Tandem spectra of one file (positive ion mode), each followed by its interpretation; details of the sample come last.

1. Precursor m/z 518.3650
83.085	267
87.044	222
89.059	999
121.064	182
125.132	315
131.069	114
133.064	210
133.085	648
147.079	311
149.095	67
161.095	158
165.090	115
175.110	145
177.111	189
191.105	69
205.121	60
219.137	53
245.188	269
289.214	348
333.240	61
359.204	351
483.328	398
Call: C27H52NO8+; most likely C27H48O8 as [M+NH4]+. No structure assigned. Confidence 0.98. It comes off at 9.3 min.
Assigned peaks: 483.328 C27H47O7+; 359.204 C18H31O7+; 245.188 C17H25O+; 219.137 C14H19O2+; 205.121 C13H17O2+; 191.105 C12H15O2+; 175.110 C12H15O+; 165.090 C10H13O2+; 161.095 C11H13O+; 149.095 C10H13O+; 147.079 C10H11O+; 133.064 C9H9O+; 131.069 C6H11O3+; 125.132 C9H17+; 121.064 C8H9O+; 87.044 C4H7O2+; 83.085 C6H11+

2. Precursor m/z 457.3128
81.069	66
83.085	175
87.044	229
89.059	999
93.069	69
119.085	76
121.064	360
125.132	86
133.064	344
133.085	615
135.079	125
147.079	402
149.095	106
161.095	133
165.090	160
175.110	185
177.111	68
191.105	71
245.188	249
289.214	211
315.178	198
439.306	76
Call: C25H45O7+; most likely C25H44O7 as [M+H]+. No structure assigned. Confidence 0.91. It comes off at 9.3 min.
Assigned peaks: 315.178 C16H27O6+; 245.188 C17H25O+; 191.105 C12H15O2+; 175.110 C12H15O+; 165.090 C10H13O2+; 161.095 C11H13O+; 149.095 C10H13O+; 147.079 C10H11O+; 135.079 C9H11O+; 133.064 C9H9O+; 125.132 C9H17+; 121.064 C8H9O+; 119.085 C9H11+; 93.069 C7H9+; 87.044 C4H7O2+; 83.085 C6H11+; 81.069 C6H9+

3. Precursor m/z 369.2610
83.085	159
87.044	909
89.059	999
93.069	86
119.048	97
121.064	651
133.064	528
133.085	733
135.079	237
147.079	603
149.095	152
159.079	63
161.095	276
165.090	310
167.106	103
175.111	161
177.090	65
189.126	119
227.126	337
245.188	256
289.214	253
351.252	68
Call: C21H37O5+; most likely C21H36O5 as [M+H]+. No structure assigned. Confidence 0.99. It comes off at 9.3 min.
Assigned peaks: 351.252 C21H35O4+; 289.214 C19H29O2+; 227.126 C12H19O4+; 189.126 C13H17O+; 177.090 C11H13O2+; 175.111 C12H15O+; 167.106 C10H15O2+; 165.090 C10H13O2+; 161.095 C11H13O+; 159.079 C11H11O+; 149.095 C10H13O+; 147.079 C10H11O+; 135.079 C9H11O+; 133.064 C9H9O+; 121.064 C8H9O+; 119.048 C8H7O+; 93.069 C7H9+; 87.044 C4H7O2+; 83.085 C6H11+

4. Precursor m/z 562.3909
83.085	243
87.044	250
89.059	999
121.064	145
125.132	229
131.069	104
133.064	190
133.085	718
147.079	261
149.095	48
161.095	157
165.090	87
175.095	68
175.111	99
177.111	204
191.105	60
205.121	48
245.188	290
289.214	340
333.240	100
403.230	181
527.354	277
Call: C29H56NO9+; most likely C29H52O9 as [M+NH4]+. No structure assigned. Confidence 0.99. It comes off at 9.3 min.
Assigned peaks: 527.354 C29H51O8+; 403.230 C20H35O8+; 289.214 C19H29O2+; 245.188 C17H25O+; 205.121 C13H17O2+; 191.105 C12H15O2+; 177.111 C8H17O4+; 175.111 C12H15O+; 175.095 C8H15O4+; 165.090 C10H13O2+; 161.095 C11H13O+; 149.095 C10H13O+; 147.079 C10H11O+; 133.085 C6H13O3+; 133.064 C9H9O+; 131.069 C6H11O3+; 125.132 C9H17+; 121.064 C8H9O+; 89.059 C4H9O2+; 87.044 C4H7O2+; 83.085 C6H11+

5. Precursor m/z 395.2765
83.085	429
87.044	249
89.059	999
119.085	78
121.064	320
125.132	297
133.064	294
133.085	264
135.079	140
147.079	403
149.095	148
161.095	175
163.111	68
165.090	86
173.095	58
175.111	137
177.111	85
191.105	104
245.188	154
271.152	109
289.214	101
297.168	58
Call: Composition C23H39O5+; not identified further. Confidence 0.97. It comes off at 9.3 min.
Assigned peaks: 297.168 C16H25O5+; 289.214 C19H29O2+; 271.152 C14H23O5+; 245.188 C17H25O+; 191.105 C12H15O2+; 175.111 C12H15O+; 173.095 C12H13O+; 165.090 C10H13O2+; 163.111 C11H15O+; 161.095 C11H13O+; 149.095 C10H13O+; 147.079 C10H11O+; 135.079 C9H11O+; 133.064 C9H9O+; 125.132 C9H17+; 121.064 C8H9O+; 119.085 C9H11+; 87.044 C4H7O2+; 83.085 C6H11+

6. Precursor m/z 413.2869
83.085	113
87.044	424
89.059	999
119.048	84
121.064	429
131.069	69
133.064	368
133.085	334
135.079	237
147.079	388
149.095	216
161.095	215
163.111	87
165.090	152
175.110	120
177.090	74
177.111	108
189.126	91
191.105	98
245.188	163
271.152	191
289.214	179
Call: C23H41O6+; most likely C23H40O6 as [M+H]+. No structure assigned. Confidence 1.00. It comes off at 9.3 min.
Assigned peaks: 271.152 C14H23O5+; 191.105 C12H15O2+; 189.126 C13H17O+; 177.090 C11H13O2+; 175.110 C12H15O+; 165.090 C10H13O2+; 163.111 C11H15O+; 161.095 C11H13O+; 149.095 C10H13O+; 147.079 C10H11O+; 135.079 C9H11O+; 133.064 C9H9O+; 131.069 C6H11O3+; 121.064 C8H9O+; 119.048 C8H7O+; 87.044 C4H7O2+; 83.085 C6H11+

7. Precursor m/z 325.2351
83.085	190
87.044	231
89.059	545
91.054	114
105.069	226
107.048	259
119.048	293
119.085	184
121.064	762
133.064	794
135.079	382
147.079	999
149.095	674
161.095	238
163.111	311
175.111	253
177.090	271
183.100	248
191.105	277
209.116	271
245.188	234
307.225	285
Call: C19H33O4+; most likely C19H32O4 as [M+H]+. No structure assigned. Confidence 0.97. It comes off at 9.3 min.
Assigned peaks: 307.225 C19H31O3+; 245.188 C17H25O+; 209.116 C12H17O3+; 183.100 C10H15O3+; 177.090 C11H13O2+; 175.111 C12H15O+; 163.111 C11H15O+; 161.095 C11H13O+; 149.095 C10H13O+; 147.079 C10H11O+; 135.079 C9H11O+; 133.064 C9H9O+; 121.064 C8H9O+; 119.085 C9H11+; 119.048 C8H7O+; 107.048 C7H7O+; 105.069 C8H9+; 91.054 C7H7+; 87.044 C4H7O2+; 83.085 C6H11+

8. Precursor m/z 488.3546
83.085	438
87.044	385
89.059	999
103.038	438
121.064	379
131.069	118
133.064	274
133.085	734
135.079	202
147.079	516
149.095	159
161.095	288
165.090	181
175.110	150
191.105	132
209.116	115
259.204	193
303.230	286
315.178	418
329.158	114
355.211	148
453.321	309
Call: C26H50NO7+; most likely C26H46O7 as [M+NH4]+. No structure assigned. Class: Phenol ethers. Confidence 0.99. It comes off at 9.3 min.
Assigned peaks: 315.178 C16H27O6+; 259.204 C18H27O+; 209.116 C12H17O3+; 191.105 C12H15O2+; 175.110 C12H15O+; 165.090 C10H13O2+; 161.095 C11H13O+; 149.095 C10H13O+; 147.079 C10H11O+; 135.079 C9H11O+; 133.064 C9H9O+; 131.069 C6H11O3+; 121.064 C8H9O+; 103.038 C4H7O3+; 87.044 C4H7O2+; 83.085 C6H11+

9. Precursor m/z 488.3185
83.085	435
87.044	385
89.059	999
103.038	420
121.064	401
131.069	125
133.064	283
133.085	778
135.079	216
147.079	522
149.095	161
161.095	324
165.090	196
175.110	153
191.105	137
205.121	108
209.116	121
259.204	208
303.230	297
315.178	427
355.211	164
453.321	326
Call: C25H46NO8+; most likely C25H42O8 as [M+NH4]+. No structure assigned. Confidence 0.95. It comes off at 9.3 min.
Assigned peaks: 355.211 C22H29NO3+•; 315.178 C16H27O6+; 259.204 C18H27O+; 209.116 C12H17O3+; 205.121 C13H17O2+; 191.105 C12H15O2+; 175.110 C12H15O+; 165.090 C10H13O2+; 161.095 C11H13O+; 149.095 C10H13O+; 147.079 C10H11O+; 135.079 C9H11O+; 133.085 C6H13O3+; 133.064 C9H9O+; 131.069 C6H11O3+; 121.064 C8H9O+; 103.038 C4H7O3+; 89.059 C4H9O2+; 87.044 C4H7O2+; 83.085 C6H11+

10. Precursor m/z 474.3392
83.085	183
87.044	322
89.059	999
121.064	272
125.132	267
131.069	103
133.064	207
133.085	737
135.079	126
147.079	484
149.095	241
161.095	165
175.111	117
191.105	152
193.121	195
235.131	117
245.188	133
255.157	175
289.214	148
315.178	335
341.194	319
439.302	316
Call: C25H48NO7+; most likely C25H44O7 as [M+NH4]+. No structure assigned. Class: Benzene and substituted derivatives. Confidence 0.99. It comes off at 9.3 min.
Assigned peaks: 439.302 C25H43O6+; 315.178 C16H27O6+; 255.157 C14H23O4+; 245.188 C17H25O+; 235.131 C14H19O3+; 193.121 C12H17O2+; 191.105 C12H15O2+; 175.111 C12H15O+; 161.095 C11H13O+; 149.095 C10H13O+; 147.079 C10H11O+; 135.079 C9H11O+; 133.064 C9H9O+; 131.069 C6H11O3+; 125.132 C9H17+; 121.064 C8H9O+; 87.044 C4H7O2+; 83.085 C6H11+

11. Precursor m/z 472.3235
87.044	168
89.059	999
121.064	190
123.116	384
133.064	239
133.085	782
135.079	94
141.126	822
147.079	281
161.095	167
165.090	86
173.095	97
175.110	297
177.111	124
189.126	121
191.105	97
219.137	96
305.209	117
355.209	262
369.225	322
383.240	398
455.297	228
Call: C25H46NO7+; most likely C25H42O7 as [M+NH4]+. No structure assigned. Confidence 0.95. It comes off at 9.3 min.
Assigned peaks: 455.297 C25H43O7+; 383.240 C21H35O6+; 369.225 C20H33O6+; 355.209 C19H31O6+; 219.137 C14H19O2+; 191.105 C12H15O2+; 189.126 C13H17O+; 175.110 C12H15O+; 173.095 C12H13O+; 165.090 C10H13O2+; 161.095 C11H13O+; 147.079 C10H11O+; 141.126 C9H17O+; 135.079 C9H11O+; 133.064 C9H9O+; 123.116 C9H15+; 121.064 C8H9O+; 87.044 C4H7O2+

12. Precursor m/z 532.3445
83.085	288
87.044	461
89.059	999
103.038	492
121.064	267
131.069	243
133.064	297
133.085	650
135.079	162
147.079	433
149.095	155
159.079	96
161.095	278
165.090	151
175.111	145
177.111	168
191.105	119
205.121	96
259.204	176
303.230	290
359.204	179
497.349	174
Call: C27H50NO9+; most likely C27H46O9 as [M+NH4]+. No structure assigned. Class: Benzene and substituted derivatives. Confidence 0.92. It comes off at 9.3 min.
Assigned peaks: 359.204 C18H31O7+; 259.204 C18H27O+; 205.121 C13H17O2+; 191.105 C12H15O2+; 177.111 C8H17O4+; 175.111 C12H15O+; 165.090 C10H13O2+; 161.095 C11H13O+; 159.079 C11H11O+; 149.095 C10H13O+; 147.079 C10H11O+; 135.079 C9H11O+; 133.085 C6H13O3+; 133.064 C9H9O+; 131.069 C6H11O3+; 121.064 C8H9O+; 103.038 C4H7O3+; 89.059 C4H9O2+; 87.044 C4H7O2+; 83.085 C6H11+

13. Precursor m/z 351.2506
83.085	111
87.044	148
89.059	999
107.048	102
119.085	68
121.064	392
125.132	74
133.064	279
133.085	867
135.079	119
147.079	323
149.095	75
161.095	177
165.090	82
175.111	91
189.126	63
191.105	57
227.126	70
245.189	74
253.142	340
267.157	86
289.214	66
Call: Composition C21H35O4+; not identified further. Confidence 1.00. It comes off at 9.3 min.
Assigned peaks: 289.214 C19H29O2+; 267.157 C15H23O4+; 253.142 C14H21O4+; 245.189 C17H25O+; 227.126 C12H19O4+; 191.105 C12H15O2+; 189.126 C13H17O+; 175.111 C12H15O+; 165.090 C10H13O2+; 161.095 C11H13O+; 149.095 C10H13O+; 147.079 C10H11O+; 135.079 C9H11O+; 133.064 C9H9O+; 125.132 C9H17+; 121.064 C8H9O+; 119.085 C9H11+; 107.048 C7H7O+; 87.044 C4H7O2+; 83.085 C6H11+

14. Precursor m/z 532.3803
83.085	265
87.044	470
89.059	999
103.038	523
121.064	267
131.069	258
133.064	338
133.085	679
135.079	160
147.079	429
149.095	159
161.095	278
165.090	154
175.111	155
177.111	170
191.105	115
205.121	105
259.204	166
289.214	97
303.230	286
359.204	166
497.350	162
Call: C28H54NO8+; most likely C28H50O8 as [M+NH4]+. No structure assigned. Confidence 0.98. It comes off at 9.3 min.
Assigned peaks: 359.204 C18H31O7+; 289.214 C19H29O2+; 259.204 C18H27O+; 205.121 C13H17O2+; 191.105 C12H15O2+; 175.111 C12H15O+; 165.090 C10H13O2+; 161.095 C11H13O+; 149.095 C10H13O+; 147.079 C10H11O+; 135.079 C9H11O+; 133.064 C9H9O+; 131.069 C6H11O3+; 121.064 C8H9O+; 103.038 C4H7O3+; 87.044 C4H7O2+; 83.085 C6H11+
Ranked candidates for C28H50O8 [M+NH4]+: CC(C)(C)CC(C)(C)c1ccc(OCCOCCOCCOCCOCCOCCOCCO)cc1, p=0.16; other, p=0.84

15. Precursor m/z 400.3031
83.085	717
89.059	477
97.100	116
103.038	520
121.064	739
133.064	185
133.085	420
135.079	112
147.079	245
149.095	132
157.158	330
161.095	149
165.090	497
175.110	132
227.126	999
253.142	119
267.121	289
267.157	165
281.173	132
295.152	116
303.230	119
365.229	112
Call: Composition C22H42NO5+; not identified further. Confidence 1.00. It comes off at 9.3 min.
Assigned peaks: 303.230 C20H31O2+; 227.126 C12H19O4+; 175.110 C12H15O+; 165.090 C10H13O2+; 161.095 C11H13O+; 157.158 C10H21O+; 149.095 C10H13O+; 147.079 C10H11O+; 135.079 C9H11O+; 133.064 C9H9O+; 121.064 C8H9O+; 103.038 C4H7O3+; 97.100 C7H13+; 83.085 C6H11+

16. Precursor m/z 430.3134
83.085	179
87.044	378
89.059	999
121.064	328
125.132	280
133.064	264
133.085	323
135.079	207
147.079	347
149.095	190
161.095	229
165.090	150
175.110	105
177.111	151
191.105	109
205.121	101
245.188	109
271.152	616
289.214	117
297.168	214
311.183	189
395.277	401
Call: C23H44NO6+; most likely C23H40O6 as [M+NH4]+. No structure assigned. Confidence 0.99. It comes off at 9.4 min.
Assigned peaks: 395.277 C23H39O5+; 271.152 C14H23O5+; 205.121 C13H17O2+; 191.105 C12H15O2+; 175.110 C12H15O+; 165.090 C10H13O2+; 161.095 C11H13O+; 149.095 C10H13O+; 147.079 C10H11O+; 135.079 C9H11O+; 133.064 C9H9O+; 125.132 C9H17+; 121.064 C8H9O+; 87.044 C4H7O2+; 83.085 C6H11+

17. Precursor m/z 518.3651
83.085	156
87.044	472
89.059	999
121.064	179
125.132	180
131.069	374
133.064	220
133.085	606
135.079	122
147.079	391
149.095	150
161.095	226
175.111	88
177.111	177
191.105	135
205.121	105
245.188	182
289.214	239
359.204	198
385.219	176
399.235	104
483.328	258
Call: C27H52NO8+; most likely C27H48O8 as [M+NH4]+. No structure assigned. Confidence 0.98. It comes off at 9.4 min.
Assigned peaks: 483.328 C27H47O7+; 359.204 C18H31O7+; 245.188 C17H25O+; 205.121 C13H17O2+; 191.105 C12H15O2+; 175.111 C12H15O+; 161.095 C11H13O+; 149.095 C10H13O+; 147.079 C10H11O+; 135.079 C9H11O+; 133.064 C9H9O+; 131.069 C6H11O3+; 125.132 C9H17+; 121.064 C8H9O+; 87.044 C4H7O2+; 83.085 C6H11+

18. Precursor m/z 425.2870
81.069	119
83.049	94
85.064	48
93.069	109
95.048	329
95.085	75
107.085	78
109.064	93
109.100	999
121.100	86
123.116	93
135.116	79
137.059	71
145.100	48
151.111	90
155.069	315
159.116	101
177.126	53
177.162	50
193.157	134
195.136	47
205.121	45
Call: Composition C24H41O6+; not identified further. Confidence 1.00. It comes off at 9.4 min.
Assigned peaks: 205.121 C13H17O2+; 195.136 C12H19O2+; 193.157 C13H21O+; 177.162 C13H21+; 177.126 C12H17O+; 159.116 C12H15+; 155.069 C8H11O3+; 151.111 C10H15O+; 145.100 C11H13+; 137.059 C8H9O2+; 135.116 C10H15+; 123.116 C9H15+; 121.100 C9H13+; 109.100 C8H13+; 109.064 C7H9O+; 107.085 C8H11+; 95.085 C7H11+; 95.048 C6H7O+; 93.069 C7H9+; 85.064 C5H9O+; 83.049 C5H7O+; 81.069 C6H9+

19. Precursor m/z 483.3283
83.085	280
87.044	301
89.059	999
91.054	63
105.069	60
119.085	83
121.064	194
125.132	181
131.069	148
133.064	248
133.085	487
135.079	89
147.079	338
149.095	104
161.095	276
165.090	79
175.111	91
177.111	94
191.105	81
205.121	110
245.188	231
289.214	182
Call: Ion formula probably C27H47O7+. Another ion of the same compound would help confirm this. Confidence 0.80. May be an in-source fragment of scan 17. It comes off at 9.4 min.
Assigned peaks: 289.214 C19H29O2+; 245.188 C17H25O+; 205.121 C13H17O2+; 191.105 C12H15O2+; 175.111 C12H15O+; 165.090 C10H13O2+; 161.095 C11H13O+; 149.095 C10H13O+; 147.079 C10H11O+; 135.079 C9H11O+; 133.064 C9H9O+; 131.069 C6H11O3+; 125.132 C9H17+; 121.064 C8H9O+; 119.085 C9H11+; 105.069 C8H9+; 91.054 C7H7+; 87.044 C4H7O2+; 83.085 C6H11+

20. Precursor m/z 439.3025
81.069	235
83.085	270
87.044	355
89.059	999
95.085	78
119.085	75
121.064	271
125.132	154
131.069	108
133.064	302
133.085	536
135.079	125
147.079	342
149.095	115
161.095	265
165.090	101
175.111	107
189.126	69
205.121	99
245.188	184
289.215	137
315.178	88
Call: Composition C25H43O6+; not identified further. Confidence 0.99. It comes off at 9.4 min.
Assigned peaks: 315.178 C16H27O6+; 289.215 C19H29O2+; 245.188 C17H25O+; 205.121 C13H17O2+; 189.126 C13H17O+; 175.111 C12H15O+; 165.090 C10H13O2+; 161.095 C11H13O+; 149.095 C10H13O+; 147.079 C10H11O+; 135.079 C9H11O+; 133.064 C9H9O+; 131.069 C6H11O3+; 125.132 C9H17+; 121.064 C8H9O+; 119.085 C9H11+; 95.085 C7H11+; 87.044 C4H7O2+; 83.085 C6H11+; 81.069 C6H9+

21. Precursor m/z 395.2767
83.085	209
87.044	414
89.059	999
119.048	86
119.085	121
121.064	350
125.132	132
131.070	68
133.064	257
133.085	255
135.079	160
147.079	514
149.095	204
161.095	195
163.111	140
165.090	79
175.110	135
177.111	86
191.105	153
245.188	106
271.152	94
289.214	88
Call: Composition C23H39O5+; not identified further. Confidence 0.97. It comes off at 9.4 min.
Assigned peaks: 289.214 C19H29O2+; 271.152 C14H23O5+; 245.188 C17H25O+; 191.105 C12H15O2+; 175.110 C12H15O+; 165.090 C10H13O2+; 163.111 C11H15O+; 161.095 C11H13O+; 149.095 C10H13O+; 147.079 C10H11O+; 135.079 C9H11O+; 133.064 C9H9O+; 131.070 C6H11O3+; 125.132 C9H17+; 121.064 C8H9O+; 119.085 C9H11+; 119.048 C8H7O+; 87.044 C4H7O2+; 83.085 C6H11+

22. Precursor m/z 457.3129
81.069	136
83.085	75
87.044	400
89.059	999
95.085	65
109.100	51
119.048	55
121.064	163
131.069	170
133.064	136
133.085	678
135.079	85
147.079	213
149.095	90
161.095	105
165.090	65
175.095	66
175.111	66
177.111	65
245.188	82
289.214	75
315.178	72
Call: C25H45O7+; most likely C25H44O7 as [M+H]+. No structure assigned. Confidence 0.91. It comes off at 9.4 min.
Assigned peaks: 315.178 C16H27O6+; 245.188 C17H25O+; 175.111 C12H15O+; 175.095 C8H15O4+; 165.090 C10H13O2+; 161.095 C11H13O+; 149.095 C10H13O+; 147.079 C10H11O+; 135.079 C9H11O+; 133.064 C9H9O+; 131.069 C6H11O3+; 121.064 C8H9O+; 119.048 C8H7O+; 109.100 C8H13+; 95.085 C7H11+; 87.044 C4H7O2+; 83.085 C6H11+; 81.069 C6H9+

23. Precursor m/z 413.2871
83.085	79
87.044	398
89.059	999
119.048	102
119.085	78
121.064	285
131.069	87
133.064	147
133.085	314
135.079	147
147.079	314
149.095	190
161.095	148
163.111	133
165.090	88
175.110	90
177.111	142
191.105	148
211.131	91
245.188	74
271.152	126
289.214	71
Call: C23H41O6+; most likely C23H40O6 as [M+H]+. No structure assigned. Confidence 1.00. It comes off at 9.4 min.
Assigned peaks: 271.152 C14H23O5+; 211.131 C12H19O3+; 191.105 C12H15O2+; 175.110 C12H15O+; 165.090 C10H13O2+; 163.111 C11H15O+; 161.095 C11H13O+; 149.095 C10H13O+; 147.079 C10H11O+; 135.079 C9H11O+; 133.064 C9H9O+; 131.069 C6H11O3+; 121.064 C8H9O+; 119.085 C9H11+; 119.048 C8H7O+; 87.044 C4H7O2+; 83.085 C6H11+

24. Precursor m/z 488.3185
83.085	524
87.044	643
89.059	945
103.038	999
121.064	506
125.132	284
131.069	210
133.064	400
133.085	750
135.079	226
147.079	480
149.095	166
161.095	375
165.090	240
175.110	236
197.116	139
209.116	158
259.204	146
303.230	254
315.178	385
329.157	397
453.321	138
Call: C25H46NO8+; most likely C25H42O8 as [M+NH4]+. No structure assigned. Confidence 0.95. It comes off at 9.4 min.
Assigned peaks: 329.157 C16H25O7+; 315.178 C16H27O6+; 259.204 C18H27O+; 209.116 C12H17O3+; 197.116 C11H17O3+; 175.110 C12H15O+; 165.090 C10H13O2+; 161.095 C11H13O+; 149.095 C10H13O+; 147.079 C10H11O+; 135.079 C9H11O+; 133.085 C6H13O3+; 133.064 C9H9O+; 131.069 C6H11O3+; 125.132 C9H17+; 121.064 C8H9O+; 103.038 C4H7O3+; 89.059 C4H9O2+; 87.044 C4H7O2+; 83.085 C6H11+

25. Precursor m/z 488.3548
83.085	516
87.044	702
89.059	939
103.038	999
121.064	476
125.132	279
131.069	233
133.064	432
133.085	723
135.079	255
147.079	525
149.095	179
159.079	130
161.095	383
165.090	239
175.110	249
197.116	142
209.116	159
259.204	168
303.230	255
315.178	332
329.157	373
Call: C26H50NO7+; most likely C26H46O7 as [M+NH4]+. No structure assigned. Confidence 0.99. It comes off at 9.4 min.
Assigned peaks: 315.178 C16H27O6+; 259.204 C18H27O+; 209.116 C12H17O3+; 197.116 C11H17O3+; 175.110 C12H15O+; 165.090 C10H13O2+; 161.095 C11H13O+; 159.079 C11H11O+; 149.095 C10H13O+; 147.079 C10H11O+; 135.079 C9H11O+; 133.064 C9H9O+; 131.069 C6H11O3+; 125.132 C9H17+; 121.064 C8H9O+; 103.038 C4H7O3+; 87.044 C4H7O2+; 83.085 C6H11+

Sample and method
Source given for the study: environmental samples
MS platform: Q Exactive
Preparation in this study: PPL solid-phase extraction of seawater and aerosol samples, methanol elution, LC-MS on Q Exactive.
Sample: extract: PPL solid-phase extraction, methanol elution; time: bloom 3
Study: IIN - MART2018 Sea Spray Aerosol
Accession: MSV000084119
